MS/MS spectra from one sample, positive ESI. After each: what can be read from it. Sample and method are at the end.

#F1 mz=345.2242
70.0655,48% [C4H8N+] / 72.0811,41% [C4H10N+] / 84.0446,16% [C4H6NO+] / 84.0810,84% [C5H10N+] / 86.0966,100% [C5H12N+] / 116.0708,23% [C5H10NO2+] / 120.0810,29% [C8H10N+] / 129.1024,76% [C6H13N2O+] / 130.0656,20% [C9H8N+] / 158.0926,27% [C6H12N3O2+ loss of C8H17N3O2] / 159.0918,32% [C10H11N2+ loss of C4H18N4O4] / 175.1193,53% [C6H15N4O2+ loss of C8H14N2O2] / 187.1443,50% [C9H19N2O2+ loss of C5H10N4O2] / 345.2253,82% [C14H29N6O4+ precursor]
Call: C14H29N6O4+ fits the precursor and fragments; [M+H]+ of C14H28N6O4. Structure not assigned. Retention 2.5 min.

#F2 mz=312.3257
57.0704,3% [C4H9+] / 69.0701,2% [C5H9+] / 71.0859,3% [C5H11+] / 88.0759,11% [C4H10NO+] / 99.1175,2% [C7H15+] / 102.0913,2% [C5H12NO+] / 189.9310,2% / 312.3260,100% [C20H42NO+ precursor]
Call: Ion C20H42NO+, likely [M+H]+ of C20H41NO; structure open. Retention 9.0 min.
Possible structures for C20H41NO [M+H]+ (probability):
- N-hexadecylbutanamide, CCCCCCCCCCCCCCCCNC(=O)CCC 0.35
- N-hexadecyl-2-methylpropanamide, CCCCCCCCCCCCCCCCNC(=O)C(C)C 0.04
- none of these 0.61

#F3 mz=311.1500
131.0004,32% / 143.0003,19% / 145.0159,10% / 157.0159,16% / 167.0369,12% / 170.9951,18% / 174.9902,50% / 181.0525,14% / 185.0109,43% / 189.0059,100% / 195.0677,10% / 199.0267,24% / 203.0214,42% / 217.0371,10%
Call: Unassigned. Retention 7.7 min.

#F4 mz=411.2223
60.0448,5% [C2H6NO+] / 70.0656,20% [C4H8N+] / 72.0811,11% [C4H10N+] / 84.0446,7% [C4H6NO+] / 84.0810,13% [C5H10N+] / 86.0967,24% [C5H12N+] / 102.0550,4% [C4H8NO2+] / 110.0714,10% [C5H8N3+] / 120.0811,12% [C8H10N+] / 129.1023,10% [C6H13N2O+] / 136.0761,7% [C8H10NO+] / 324.1904,8% / 381.2119,18% / 411.2223,100% [C19H31N4O6+ precursor]
Call: The ion is C19H31N4O6+. May be an in-source fragment. Retention 2.2 min.

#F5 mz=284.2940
57.0705,4% [C4H9+] / 67.0547,3% [C5H7+] / 71.0859,3% [C5H11+] / 81.0699,5% [C6H9+] / 95.0854,4% [C7H11+ loss of C11H27NO] / 109.1017,3% [C8H13+ loss of C10H25NO] / 116.9719,3% / 154.9415,3% / 172.9527,5% / 228.9792,11% / 233.9005,10% / 242.2840,3% [C16H36N+ loss of C2H2O] / 266.2848,15% [C18H36N+ loss of H2O] / 284.2950,100% [C18H38NO+ precursor]
Call: The ion is C18H38NO+. May be an in-source fragment. Retention 6.4 min.

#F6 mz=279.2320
67.0546,74% [C5H7+] / 69.0703,9% [C5H9+] / 81.0700,100% [C6H9+ loss of C12H22O2] / 86.0963,10% / 93.0699,9% [C7H9+ loss of C11H22O2] / 95.0856,92% [C7H11+ loss of C11H20O2] / 109.1012,59% [C8H13+ loss of C10H18O2] / 121.1014,12% [C9H13+ loss of C9H18O2] / 123.1170,24% [C9H15+ loss of C9H16O2] / 130.0610,7% / 135.1171,11% / 137.1326,9% [C10H17+ loss of C8H14O2] / 149.0236,14% / 279.2332,61% [C18H31O2+ precursor]
Call: C18H30O2, seen as [M+H]+: FA 18:3. Retention 7.6 min.

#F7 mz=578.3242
70.0656,69% [C4H8N+] / 72.0812,62% [C4H10N+] / 84.0448,16% [C4H6NO+] / 84.0811,25% [C5H10N+] / 86.0967,100% [C5H12N+] / 102.0552,12% [C4H8NO2+] / 104.0530,12% [C4H10NS+] / 110.0714,25% [C5H8N3+] / 120.0811,41% [C8H10N+] / 129.1024,17% [C6H13N2O+] / 136.0759,26% [C8H10NO+] / 169.1343,11% [C9H17N2O+] / 185.1650,13% [C10H21N2O+] / 233.1666,15%
Call: The ion is C25H48N5O8S+. Another ion of the same compound would help confirm this. Retention 3.0 min.

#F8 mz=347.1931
70.0654,11% [C4H8N+] / 84.0447,9% / 84.0811,53% [C5H10N+] / 86.0965,20% / 102.0551,35% [C4H8NO2+] / 129.1024,55% [C6H13N2O+] / 130.0865,79% [C6H12NO2+] / 147.1129,100% [C6H15N2O2+] / 155.0815,20% / 173.0922,56% [C7H13N2O3+ loss of C7H14N2O3] / 173.1287,11% / 201.0870,19% [C8H13N2O4+ loss of C6H14N2O2] / 258.1450,25% [C11H20N3O4+ loss of C3H7NO2] / 347.1940,58% [C14H27N4O6+ precursor]
Call: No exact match. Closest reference: alanylprolyllysine, CC(N)C(=O)N1CCCC1C(=O)NC(CCCCN)C(=O)O ([M+H]+ 315.2027), shifted by +31.9898 (+O2). Ion C14H27N4O6+, neutral C14H26N4O6. Treat the relationship as a lead only. Retention 1.1 min.

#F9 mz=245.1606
70.0655,65% [C4H8N+ loss of C6H13N3O3] / 72.0811,22% [C4H10N+ loss of C6H11N3O3] / 84.0810,41% [C5H10N+ loss of C5H11N3O3] / 115.0868,16% [C5H11N2O+ loss of C5H10N2O2] / 116.0707,26% [C5H10NO2+ loss of C5H11N3O] / 129.1023,25% [C6H13N2O+ loss of C4H8N2O2] / 130.0864,17% [C6H12NO2+ loss of C4H9N3O] / 147.1130,25% [C6H15N2O2+ loss of C4H6N2O] / 158.0927,36% [C6H12N3O2+ loss of C4H9NO] / 175.1193,30% [C6H15N4O2+ loss of C4H6O] / 185.1287,14% [C9H17N2O2+ loss of CH4N2O] / 186.1127,29% [C9H16NO3+ loss of CH5N3] / 228.1347,22% [C10H18N3O3+ loss of NH3] / 245.1612,100% [C10H21N4O3+ precursor]
Call: Ion C10H21N4O3+, likely [M+H]+ of C10H20N4O3; structure open. Retention 0.4 min.
Possible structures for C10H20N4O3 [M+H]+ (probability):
- C4:0 N-Acyl Arginine, CCCC(=O)NC(CCCNC(=N)N)C(=O)O (in silico) 0.07
- CC(C)C(=O)NC(CCCNC(=N)N)C(=O)O (in silico) 0.04
- none of these 0.89

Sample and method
Sample origin: Mus musculus
Instrument: Q Exactive
Extract: methanol-water (1:1)
Method: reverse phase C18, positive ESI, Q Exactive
Data set: ABX 3D Mouse Plates 1-16
Accession: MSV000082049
